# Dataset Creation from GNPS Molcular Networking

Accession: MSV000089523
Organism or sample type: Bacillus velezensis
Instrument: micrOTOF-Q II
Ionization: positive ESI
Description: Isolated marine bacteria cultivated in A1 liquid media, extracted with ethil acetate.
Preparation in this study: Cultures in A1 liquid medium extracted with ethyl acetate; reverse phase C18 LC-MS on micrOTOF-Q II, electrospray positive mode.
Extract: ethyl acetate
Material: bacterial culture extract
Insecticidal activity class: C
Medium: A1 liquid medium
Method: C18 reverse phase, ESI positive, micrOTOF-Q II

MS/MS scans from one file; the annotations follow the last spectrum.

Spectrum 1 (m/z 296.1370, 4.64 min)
mz 296.1344 abund 100 <C12H18N5O4+ precursor>, mz 294.1149 abund 7,
mz 280.1077 abund 2, mz 279.1289 abund 2,
mz 176.0992 abund 2, mz 165.1036 abund 6,
mz 164.0935 abund 61, mz 162.0684 abund 5,
mz 150.0683 abund 2, mz 149.0723 abund 10,
mz 147.0651 abund 2, mz 128.0796 abund 2,
mz 123.0667 abund 12 <C5H7N4+>, mz 122.0545 abund 11,
mz 121.0487 abund 37, mz 120.0399 abund 18,
mz 119.0337 abund 4, mz 110.0651 abund 4,
mz 108.0457 abund 5 <C6H6NO+>, mz 107.0651 abund 2,
mz 96.0497 abund 3, mz 94.0388 abund 6 <C4H4N3+>
Spectrum 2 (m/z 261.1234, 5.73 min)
mz 261.1250 abund 24, mz 259.1184 abund 4,
mz 155.0811 abund 3 <C7H11N2O2+>, mz 136.0758 abund 16 <C8H10NO+>,
mz 120.0778 abund 2, mz 119.0506 abund 5,
mz 113.0739 abund 5, mz 108.0506 abund 9,
mz 107.0479 abund 100 <C7H7O+>, mz 103.0509 abund 6,
mz 98.0557 abund 14, mz 92.0545 abund 2,
mz 91.0493 abund 9 <C2H7N2O2+>
Spectrum 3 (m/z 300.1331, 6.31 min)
mz 300.1313 abund 98 <C16H18N3O3+ precursor>, mz 284.1089 abund 12,
mz 283.1039 abund 74 <C16H15N2O3+ loss of NH3>, mz 282.1257 abund 2,
mz 270.1190 abund 5, mz 256.1178 abund 14,
mz 255.1122 abund 100 <C15H15N2O2+ loss of CH3NO>, mz 209.1162 abund 2,
mz 182.0839 abund 9, mz 154.0598 abund 4,
mz 140.0443 abund 2
Spectrum 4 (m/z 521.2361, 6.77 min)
mz 263.1311 abund 3, mz 262.1253 abund 17,
mz 261.1236 abund 100, mz 160.1115 abund 2,
mz 121.0824 abund 7, mz 120.0787 abund 78 <C8H10N+>,
mz 114.0529 abund 3, mz 103.0512 abund 4
Spectrum 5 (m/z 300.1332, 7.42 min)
mz 300.1346 abund 49 <C16H18N3O3+ precursor>, mz 284.1047 abund 7 <C15H14N3O3+ loss of CH4>,
mz 283.1154 abund 39, mz 282.1242 abund 100 <C16H16N3O2+ loss of H2O>,
mz 272.1435 abund 3, mz 254.1261 abund 6 <C15H16N3O+ loss of CH2O2>,
mz 175.0785 abund 3, mz 167.0660 abund 3,
mz 157.0723 abund 4, mz 155.0779 abund 5,
mz 146.0571 abund 4, mz 139.0887 abund 7,
mz 133.0482 abund 3, mz 132.0434 abund 13 <C8H6NO+>,
mz 131.0636 abund 7, mz 130.0628 abund 48 <C9H8N+>,
mz 121.0745 abund 4, mz 120.0762 abund 6 <C3H10N3O2+>,
mz 118.0602 abund 7 <C3H8N3O2+>, mz 113.0684 abund 9,
mz 106.0641 abund 3, mz 103.0503 abund 6 <C3H7N2O2+>

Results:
1 (296.1370): Tentative: N6,N6-Dimethyladenosine (C12H17N5O4, [M+H]+), n1(C2OC(CO)C(O)C2O)cnc2c(N(C)C)ncnc21, or a close isomer.
2 (261.1234): C14H16N2O3, [M+H]+: cyclo(tyrosyl-prolyl) or an isomer (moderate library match). O=C1C(Cc2ccc(O)cc2)N=C(O)C2CCCN12. Class: Carboxylic acids and derivatives.
3 (300.1331): C16H18N3O3+; most likely C16H17N3O3 as [M+H]+. No structure assigned.
4 (521.2361): The ion is C28H33N4O6+. Class: Carboxylic acids and derivatives.
5 (300.1332): C16H18N3O3+; most likely C16H17N3O3 as [M+H]+. No structure assigned. Estimated probability 0.95.
Structure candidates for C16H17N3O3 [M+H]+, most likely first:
O=C1C2CC3(O)c4ccccc4NC3N2C(=O)C2CCCN12 (0.48)
other (0.52)
